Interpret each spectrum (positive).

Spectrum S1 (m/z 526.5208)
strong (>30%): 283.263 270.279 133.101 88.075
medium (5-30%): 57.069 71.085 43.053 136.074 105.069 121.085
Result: The ion is C33H68NO3+. Elutes at 594 s.
Peaks:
43.053 C3H7+
57.069 C4H9+
71.085 C5H11+
105.069 C8H9+
121.085 C5H13O3+
133.101 C10H13+
270.279 C17H36NO+
283.263 C18H35O2+

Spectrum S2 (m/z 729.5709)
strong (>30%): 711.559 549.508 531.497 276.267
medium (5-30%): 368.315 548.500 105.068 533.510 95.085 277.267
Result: Unassigned. Elutes at 598 s.

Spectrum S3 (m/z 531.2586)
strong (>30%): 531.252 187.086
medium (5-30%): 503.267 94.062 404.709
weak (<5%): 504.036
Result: Unassigned. Elutes at 615 s.

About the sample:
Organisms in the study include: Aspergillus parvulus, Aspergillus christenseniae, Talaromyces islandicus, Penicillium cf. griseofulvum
Acquired on: 6545 Q-TOF LC/MS
Dataset: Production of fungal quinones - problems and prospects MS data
